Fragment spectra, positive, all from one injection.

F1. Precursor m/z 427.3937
95.0860 999 C7H11+
137.1326 759 C10H17+
109.1015 591 C8H13+
81.0704 567 C6H9+
121.1014 357
135.1169 347
123.1171 330 C9H15+
149.1326 323 C11H17+
107.0859 321 C8H11+
161.1324 274 C12H17+
163.1482 251
69.0705 225 C5H9+
179.1431 204
191.1794 204 C14H23+
229.1950 191
119.0858 185
147.1170 180 C11H15+
83.0861 169
93.0703 144 C7H9+
189.1636 125
215.1796 122
97.1015 119
Call: Level 3: C30H50O | [M+H]+ | lanosterol or isomer | CC(C)=CCCC(C)C1CCC2(C)C3=C(CCC12C)C1(C)CCC(O)C(C)(C)C1CC3. (Lipids and lipid-like molecules / Prenol lipids). Elutes at 7.9 min.

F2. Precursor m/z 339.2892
69.0704 999 C5H9+
83.0860 834 C6H11+
95.0859 682 C7H11+
81.0703 584 C6H9+
97.1015 524 C7H13+
55.0549 519 C4H7+
57.0706 426 C4H9+
57.0342 406 C3H5O+
121.1013 400
67.0548 389 C5H7+
109.1014 388 C8H13+
135.1168 279
93.0702 244 C7H9+
71.0861 233 C5H11+
107.0857 211 C8H11+
111.1170 166 C8H15+
79.0547 137 C6H7+
97.0652 134 C6H9O+
85.1017 122 C6H13+
149.1322 118 C11H17+
123.1168 106 C9H15+
111.0806 80 C7H11O+
Call: Lipid MG 18:1 (C21H40O4, [M+H-H2O]+), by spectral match. The chain is known only by its carbons and double bonds. Compound class: monoacylglycerol. Elutes at 7.5 min.

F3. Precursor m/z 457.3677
95.0860 999 C7H11+
163.1482 947 C12H19+
203.1797 736 C15H23+
189.1638 619 C14H21+
109.1015 600 C8H13+
107.0858 586 C8H11+
121.1014 511
411.3635 474 C29H47O+ (loss of CH2O2)
63.8964 470
149.1326 435 C11H17+
191.1795 413 C14H23+
81.0705 411 C6H9+
135.1171 410
175.1486 330 C13H19+
93.0704 273 C7H9+
133.1013 270
177.1637 260 C13H21+
231.2112 249 C17H27+
119.0856 244 C9H11+
161.1323 241 C12H17+
147.1166 231 C11H15+
123.1171 229 C9H15+
Call: Putatively Ursolic acid (C30H48O3, [M+H]+): CC12CCC3C(C)(C)C(O)CCC3(C)C1CC=C1C3C(C)C(C)CCC3(C(=O)O)CCC12C The spectrum does not separate it from Oleanolic acid (CC1(C)CCC2(C(=O)O)CCC3(C)C(=CCC4C5(C)CCC(O)C(C)(C)C5CCC43C)C2C1). (Lipids and lipid-like molecules / Prenol lipids). Elutes at 7.0 min.

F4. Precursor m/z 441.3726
95.0858 999 C7H11+
109.1014 872 C8H13+
121.1012 692
81.0703 609 C6H9+
137.1325 583 C10H17+
135.1167 563
123.1169 557 C9H15+
69.0704 553 C5H9+
107.0857 537 C8H11+
147.1166 491 C11H15+
133.1011 444
119.0856 419 C9H11+
257.2260 404
161.1324 370 C12H17+
149.1324 351 C11H17+
175.1480 306 C13H19+
111.1169 305
203.1794 294 C15H23+
93.0702 272 C7H9+
189.1635 265 C14H21+
441.3693 250 C30H49O2+ (precursor)
245.2260 229
Call: Tentative: 22-Hydoxy-2-hopen-1-one (C30H48O2, [M+H]+), CC(C)(O)C1CCC2(C)C1CCC1(C)C2CCC2C3(C)C(=O)C=CC(C)(C)C3CCC21C, or a close isomer. Elutes at 7.5 min.

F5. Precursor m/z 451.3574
95.0859 999 C7H11+
109.1016 871 C8H13+
81.0705 628 C6H9+
121.1014 568
107.0857 543 C8H11+
147.1167 519 C11H15+
159.1168 501 C12H15+
69.0705 499 C5H9+
89.0601 492
145.1013 489 C11H13+
173.1325 478 C13H17+
161.1326 453 C12H17+
133.1013 408
135.1169 384
187.1481 345 C14H19+
119.0859 340 C9H11+
93.0704 323 C7H9+
149.1326 283 C11H17+
213.1637 276 C16H21+
171.1172 261 C13H15+
189.1640 261 C14H21+
185.1324 259 C14H17+
Call: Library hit: methyl betulonate; C31H48O3; [M+H-H2O]+; C=C(C)C1CCC2(C(=O)OC)CCC3(C)C(CCC4C5(C)CCC(=O)C(C)(C)C5CCC43C)C12. A positional isomer or stereoisomer could give the same spectrum. (Prenol lipids). Elutes at 7.5 min.

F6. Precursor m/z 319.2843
89.0601 999
57.0706 518 C4H9+
71.0861 402 C5H11+
85.1015 165 C6H13+
69.0704 81 C5H9+
107.0857 46
133.0860 43
93.0706 37
81.0704 34
95.0860 34
151.0963 27 C6H15O4+
199.1460 24
147.1165 22
107.0699 22
106.8671 22
121.1022 21
190.1841 21
121.1579 21
73.0651 20
Call: Putatively Triethylene Glycol Monododecyl Ether (C18H38O4, [M+H]+): CCCCCCCCCCCCOCCOCCOCCO The spectrum does not place double bonds or branches. Elutes at 6.5 min.

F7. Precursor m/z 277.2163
201.1637 999 C15H21+ (loss of C3H8O2)
99.0444 957
69.0705 819 C5H9+
95.0860 808 C7H11+
81.0704 757 C6H9+
107.0858 736 C8H11+
93.0703 691 C7H9+
121.1015 595
145.1012 567 C11H13+
109.1012 555 C8H13+
161.1325 547 C12H17+
119.0856 507 C9H11+
159.1168 481 C12H15+
135.1172 480
133.1013 429
147.1167 401 C11H15+
105.0703 377 C8H9+
149.1327 353 C11H17+
219.1747 339
235.1685 331
173.1327 323 C13H17+
79.0548 293 C6H7+
Call: [M+H-H2O]+ of C18H30O3. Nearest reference: FA 18:3;O; the fit is partial. The places of the oxygens and of any double bond are not determined. Belongs to fatty acid. Elutes at 6.5 min.

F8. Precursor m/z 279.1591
149.0232 999 C8H5O3+
95.0858 152 C7H11+
57.0706 125
81.0704 119 C6H9+
67.0548 106 C5H7+
69.0705 86 C5H9+
109.1015 80 C8H13+
93.0704 58 C7H9+
99.0442 57
121.1011 51
150.0270 48
83.0858 43
107.0857 37
123.1167 36 C9H15+
135.1168 34
147.1164 32
79.0546 29
71.0859 29
119.0855 29 C9H11+
65.9300 28
133.1008 26
145.1010 26
Call: Formula C16H22O4, ion [M+H]+. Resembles Dibutyl phthalate (CCCCOC(=O)c1ccccc1C(=O)OCCCC) but not peak for peak; possibly an isomer. Compound class: Benzenoids > Benzene and substituted derivatives. Elutes at 6.1 min.

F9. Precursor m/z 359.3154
57.0706 999 C4H9+
71.0861 948 C5H11+
95.0858 556 C7H11+
85.1016 545 C6H13+
81.0703 393 C6H9+
109.1013 275 C8H13+
83.0860 264 C6H11+
67.0548 240 C5H7+
97.1015 215 C7H13+
69.0705 208 C5H9+
55.0549 123 C4H7+
57.0341 103 C3H5O+
123.1168 103 C9H15+
111.1170 85 C8H15+
117.9598 51
341.3051 24 C21H41O3+ (loss of H2O)
89.0598 23
58.0738 22
107.0857 21 C8H11+
Call: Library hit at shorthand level: MG 18:0 | C21H42O4 | [M+H]+. Class: monoacylglycerol. Elutes at 6.7 min.

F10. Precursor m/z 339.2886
69.0704 999 C5H9+
83.0860 775 C6H11+
81.0703 637 C6H9+
95.0859 586 C7H11+
97.1015 481 C7H13+
55.0549 439 C4H7+
57.0705 409 C4H9+
67.0548 385 C5H7+
109.1016 328 C8H13+
121.1013 313
57.0342 300 C3H5O+
71.0860 263 C5H11+
93.0701 239 C7H9+
135.1169 230
107.0856 183 C8H11+
85.1015 129 C6H13+
123.1168 108 C9H15+
97.0651 104 C6H9O+
79.0546 99 C6H7+
111.1169 92 C8H15+
149.1325 87 C11H17+
111.0806 48 C7H11O+
Call: MG 18:1, C21H40O4, [M+H-H2O]+ (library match). The chain is known only by its carbons and double bonds. Class: monoacylglycerol. Elutes at 6.1 min.

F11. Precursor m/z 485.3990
123.1170 999 C9H15+
95.0859 640 C7H11+
229.1950 584
175.1482 488 C13H19+
109.1014 410 C8H13+
107.0858 403 C8H11+
135.1168 386
269.2260 385
121.1014 351
161.1325 346 C12H17+
81.0704 337 C6H9+
137.1325 325 C10H17+
149.1324 321 C11H17+
159.1168 304 C12H15+
119.0856 263 C9H11+
287.2369 249
173.1325 226
163.1481 215 C12H19+
133.1012 197
147.1167 193 C11H15+
191.1794 192 C14H23+
227.1795 163
Call: Formula C32H52O3, ion [M+H]+. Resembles 4,5,9,9,13,20,20-heptamethyl-24-oxahexacyclo[17.3.2.0<1,18>.0<4,17>.0<5,14>.0< 8,13>]tetracos-10-yl acetate (CC(=O)OC1CCC2(C)C(CCC3(C)C2CCC2C4C5OCC4(CCC5(C)C)CCC23C)C1(C)C) but not peak for peak; possibly an isomer. Compound class: Lipids and lipid-like molecules > Prenol lipids. Elutes at 7.6 min.

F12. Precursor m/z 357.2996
121.1012 999
95.0858 801 C7H11+
69.0704 718 C5H9+
81.0703 699 C6H9+
135.1166 641
107.0859 589 C8H11+
83.0859 529 C6H11+
109.1012 515 C8H13+
115.9643 496
67.0547 487 C5H7+
57.0706 458 C4H9+
93.0701 390 C7H9+
97.1014 370 C7H13+
97.0653 324 C6H9O+
149.1328 297 C11H17+
71.0860 269 C5H11+
55.0548 243 C4H7+
163.1483 206 C12H19+
79.0546 201 C6H7+
123.1171 191 C9H15+
85.1014 177 C6H13+
111.0807 81 C7H11O+
Call: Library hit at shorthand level: MG 18:1 | C21H40O4 | [M+H]+. Class: monoacylglycerol. Elutes at 6.7 min.

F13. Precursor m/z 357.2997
121.1013 999
95.0858 889 C7H11+
81.0703 812 C6H9+
69.0704 751 C5H9+
83.0859 679 C6H11+
135.1167 664
67.0548 514 C5H7+
107.0858 508 C8H11+
57.0706 494 C4H9+
93.0703 485 C7H9+
109.1013 401 C8H13+
97.1014 380 C7H13+
97.0651 310 C6H9O+
55.0549 305 C4H7+
149.1323 291 C11H17+
115.9642 281
64.9042 275
71.0861 246 C5H11+
79.0545 190 C6H7+
111.0805 167 C7H11O+
247.2413 159
85.1015 148 C6H13+
Call: Lipid MG 18:1 (C21H40O4, [M+H]+), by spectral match. The chain is known only by its carbons and double bonds. Compound class: monoacylglycerol. Elutes at 6.1 min.

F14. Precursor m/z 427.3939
95.0859 999 C7H11+
109.1014 926 C8H13+
137.1325 638 C10H17+
81.0704 586 C6H9+
121.1013 371
123.1170 345 C9H15+
135.1169 320
107.0858 315 C8H11+
149.1324 235 C11H17+
69.0705 218 C5H9+
163.1479 201
165.0908 180
161.1326 178 C12H17+
83.0860 172
93.0703 169 C7H9+
133.1013 161
147.1165 156 C11H15+
189.1640 143
119.0857 142
67.0548 125
151.0751 122
191.1795 119 C14H23+
Call: [M+H]+ of C30H50O. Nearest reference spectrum lanosterol, CC(C)=CCCC(C)C1CCC2(C)C3=C(CCC12C)C1(C)CCC(O)C(C)(C)C1CC3; the fit is partial, so an isomer is as likely. (Lipids and lipid-like molecules > Prenol lipids). Elutes at 7.5 min.

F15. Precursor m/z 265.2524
69.0704 999 C5H9+
83.0860 864 C6H11+
95.0859 847 C7H11+
81.0704 753 C6H9+
121.1013 720
97.1015 643 C7H13+
135.1168 540
67.0548 518 C5H7+
109.1014 459 C8H13+
55.0549 367 C4H7+
93.0702 348 C7H9+
107.0858 308 C8H11+
57.0706 297 C4H9+
149.1324 258 C11H17+
111.1170 257 C8H15+
265.2523 249 C18H33O+ (precursor)
79.0548 180 C6H7+
97.0651 180 C6H9O+
71.0861 175 C5H11+
123.1170 165 C9H15+
247.2420 156 C18H31+ (loss of H2O)
111.0807 154 C7H11O+
Call: Lipid FA 18:1 (C18H34O2, [M+H-H2O]+), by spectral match. Class: fatty acid. Elutes at 7.5 min.

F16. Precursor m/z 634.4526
89.0601 999 C4H9O2+
71.0860 454 C5H11+
133.0858 381
57.0706 268 C4H9+
247.2045 267
85.1016 261 C6H13+
121.0647 194 C8H9O+
87.0445 149 C4H7O2+
147.0806 130 C10H11O+
291.2310 112
149.0956 38 C10H13O+
165.0909 35 C10H13O2+
107.0858 34
135.0808 30 C9H11O+
93.0704 28 C7H9+
135.1167 28
163.1129 25 C11H15O+
73.0650 23
119.0851 21 C9H11+
101.8811 20
Call: Formula C33H60O10, ion [M+NH4]+. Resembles Nonoxynol-9 (CCCCCCCCCc1ccc(OCCOCCOCCOCCOCCOCCOCCOCCOCCO)cc1) but not peak for peak; possibly an isomer. Compound class: Benzenoids / Phenol ethers. Elutes at 6.5 min.

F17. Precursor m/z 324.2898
62.0607 999 C2H8NO+
81.0704 138 C6H9+
95.0859 131 C7H11+
109.1015 86 C8H13+
67.0549 86 C5H7+
69.0704 55 C5H9+
83.0861 50 C6H11+
93.0700 46 C7H9+
306.2781 41
107.0856 38 C8H11+
55.0548 37 C4H7+
121.1014 36
161.1322 30 C12H17+
57.0705 29 C4H9+
135.1167 27
119.0857 25 C9H11+
133.1012 22
79.0547 20 C6H7+
Call: NAE 18:2, C20H37NO2, [M+H]+ (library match). Class: N-acylethanolamine. Elutes at 6.5 min.

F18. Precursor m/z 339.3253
69.0705 999 C5H9+
83.0860 833 C6H11+
95.0858 759 C7H11+
57.0706 736 C4H9+
81.0704 687 C6H9+
121.1014 615
71.0861 584 C5H11+
97.1016 531 C7H13+
109.1015 489 C8H13+
107.0858 467 C8H11+
135.1168 445
67.0548 411 C5H7+
93.0702 380 C7H9+
55.0549 366 C4H7+
85.1017 296 C6H13+
149.1324 281 C11H17+
123.1172 244 C9H15+
163.1486 236 C12H19+
111.1171 205 C8H15+
97.0652 193 C6H9O+
133.1013 174
105.0701 140
Call: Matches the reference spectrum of FA 22:1: C22H42O2, ion [M+H]+. Double-bond position and branching are not determined. Class: fatty acid. Elutes at 7.6 min.

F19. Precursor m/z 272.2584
62.0607 999 C2H8NO+
57.0705 193 C4H9+
64.0859 173
255.1742 137
163.1481 124
71.0861 123 C5H11+
272.2589 118 C16H34NO2+ (precursor)
95.0859 115 C7H11+
255.2305 101
85.1015 86 C6H13+
104.0709 74 C4H10NO2+
81.0704 71 C6H9+
109.1014 70 C8H13+
69.0704 64 C5H9+
254.2480 53 C16H32NO+ (loss of H2O)
149.1324 47 C11H17+
107.0858 47 C8H11+
218.8689 26
67.0548 26
83.0861 25
147.1165 23
121.1013 22
Call: NAE 14:0, C16H33NO2, [M+H]+; N-acylethanolamine by its class-specific fragments. Branching and the place of the chain on the backbone are not determined. Elutes at 6.1 min.

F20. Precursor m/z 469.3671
95.0860 999 C7H11+
109.1016 976 C8H13+
81.0704 917 C6H9+
107.0858 799 C8H11+
121.1014 656
69.0705 550 C5H9+
147.1168 464 C11H15+
133.1011 431
161.1327 428 C12H17+
135.1172 416
159.1168 408 C12H15+
93.0702 405 C7H9+
145.1012 380 C11H13+
173.1329 366 C13H17+
203.1799 360 C15H23+
119.0856 359 C9H11+
83.0860 336 C6H11+
89.0603 332
149.1328 302 C11H17+
205.1585 289
123.1169 263 C9H15+
67.0548 255 C5H7+
Call: [M+H]+ of methyl betulonate (C31H48O3); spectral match. C=C(C)C1CCC2(C(=O)OC)CCC3(C)C(CCC4C5(C)CCC(=O)C(C)(C)C5CCC43C)C12 Alternative with the same formula: Dehydroeburicoic acid (C=C(CCC(C(=O)O)C1CCC2(C)C3=CCC4C(C)(CCC(O)C4(C)C)C3=CCC12C)C(C)C). Compound class: Lipids and lipid-like molecules / Prenol lipids. Elutes at 7.5 min.

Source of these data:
Organism: Euphorbiaceae
Acquired on: Q-Exactive Plus
Study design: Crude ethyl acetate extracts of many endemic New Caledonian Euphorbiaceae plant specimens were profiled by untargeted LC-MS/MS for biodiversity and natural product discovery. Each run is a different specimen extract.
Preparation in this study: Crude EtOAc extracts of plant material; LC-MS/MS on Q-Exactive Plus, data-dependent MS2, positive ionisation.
Setting: New Caledonia
Material: plant crude extract
Extract: ethyl acetate
Method: Q-Exactive Plus, ddMS2, positive mode
Dataset: New Caledonian Euphorbiaceae part2
Repository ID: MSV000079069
